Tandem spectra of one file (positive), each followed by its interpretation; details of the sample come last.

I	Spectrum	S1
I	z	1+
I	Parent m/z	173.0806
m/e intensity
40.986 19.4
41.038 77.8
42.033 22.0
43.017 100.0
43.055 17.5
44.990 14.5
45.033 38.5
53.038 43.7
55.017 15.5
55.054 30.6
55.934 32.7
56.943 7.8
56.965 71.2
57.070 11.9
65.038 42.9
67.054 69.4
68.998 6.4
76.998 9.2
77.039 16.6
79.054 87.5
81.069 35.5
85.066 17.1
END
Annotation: Ion C8H13O4+, likely [M+H]+ of C8H12O4; structure open. Estimated probability 0.96. RT = 0.9 min

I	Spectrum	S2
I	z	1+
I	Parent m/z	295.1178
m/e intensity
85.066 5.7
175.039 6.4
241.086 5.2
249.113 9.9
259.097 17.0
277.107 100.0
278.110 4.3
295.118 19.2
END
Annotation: Fragment formulas: 277.107 C15H17O5+, 259.097 C15H15O4+, 249.113 C14H17O4+, 241.086 C15H13O3+, 175.039 C10H7O3+, 85.066 C5H9O+. Ion C15H19O6+, likely [M+H]+ of C15H18O6; structure open. Estimated probability 0.95. RT = 1.4 min

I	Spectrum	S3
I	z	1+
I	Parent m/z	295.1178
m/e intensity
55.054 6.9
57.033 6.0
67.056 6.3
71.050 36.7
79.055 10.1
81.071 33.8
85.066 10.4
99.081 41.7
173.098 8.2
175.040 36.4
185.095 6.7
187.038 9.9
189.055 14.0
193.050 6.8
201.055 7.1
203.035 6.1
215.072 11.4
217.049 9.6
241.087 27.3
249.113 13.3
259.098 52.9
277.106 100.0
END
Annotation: Fragments: 277.106 C15H17O5+, 259.098 C15H15O4+, 99.081 C6H11O+, 71.050 C4H7O+. Ion C15H19O6+, likely [M+H]+ of C15H18O6; structure open. Estimated probability 0.95. RT = 1.4 min

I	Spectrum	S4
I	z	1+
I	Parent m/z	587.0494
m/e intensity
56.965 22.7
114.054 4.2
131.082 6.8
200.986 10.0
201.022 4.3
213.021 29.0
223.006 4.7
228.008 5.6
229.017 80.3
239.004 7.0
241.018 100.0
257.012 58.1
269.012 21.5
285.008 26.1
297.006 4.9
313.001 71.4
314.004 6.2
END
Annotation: No confident match or formula. RT = 1.4 min

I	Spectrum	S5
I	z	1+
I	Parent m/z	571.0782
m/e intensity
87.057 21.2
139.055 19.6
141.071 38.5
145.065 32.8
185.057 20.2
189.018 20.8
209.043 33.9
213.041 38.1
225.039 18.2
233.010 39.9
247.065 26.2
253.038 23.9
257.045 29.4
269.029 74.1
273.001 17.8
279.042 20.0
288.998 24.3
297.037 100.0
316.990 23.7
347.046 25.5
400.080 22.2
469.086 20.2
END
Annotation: Not annotated. RT = 1.4 min

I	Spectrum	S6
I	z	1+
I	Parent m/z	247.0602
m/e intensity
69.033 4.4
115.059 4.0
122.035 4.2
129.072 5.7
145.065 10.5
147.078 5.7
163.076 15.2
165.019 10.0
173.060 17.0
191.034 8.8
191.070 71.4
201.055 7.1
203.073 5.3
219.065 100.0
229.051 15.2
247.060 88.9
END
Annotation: Assigned ions: 219.065 C12H11O4+, 191.070 C11H11O3+. Ion formula C13H11O5+; adduct and structure open. Estimated probability 1.00. RT = 1.4 min

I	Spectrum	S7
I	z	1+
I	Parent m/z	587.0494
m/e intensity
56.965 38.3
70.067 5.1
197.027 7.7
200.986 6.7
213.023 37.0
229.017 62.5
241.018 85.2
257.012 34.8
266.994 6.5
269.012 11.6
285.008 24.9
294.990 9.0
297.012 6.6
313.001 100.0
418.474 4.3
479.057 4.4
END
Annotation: No annotation. RT = 1.4 min

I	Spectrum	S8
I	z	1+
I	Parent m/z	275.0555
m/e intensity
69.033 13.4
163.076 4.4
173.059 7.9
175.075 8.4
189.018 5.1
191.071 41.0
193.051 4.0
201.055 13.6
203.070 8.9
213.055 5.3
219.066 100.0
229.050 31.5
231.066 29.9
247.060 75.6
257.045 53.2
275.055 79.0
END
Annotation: Main product ions: 257.045 C14H9O5+, 247.060 C13H11O5+, 231.066 C13H11O4+, 229.050 C13H9O4+, 219.066 C12H11O4+, 191.071 C11H11O3+. Best ion formula, uncertain: C14H11O6+. Estimated probability 0.80. RT = 1.5 min

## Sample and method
Organism: Penicillium atrosanguineum
Mass spectrometer: 6545 Q-TOF LC/MS
Preparation in this study: Cultures grown 11 days at 25 C, extracted with methanol or diluted in acetonitrile, analysed by LC-MS on an Agilent 6545 Q-TOF.
Medium: CY90
Time: 11 days
Genotype: wild type
Strain: 34669
Extract: diluted in acetonitrile
Title: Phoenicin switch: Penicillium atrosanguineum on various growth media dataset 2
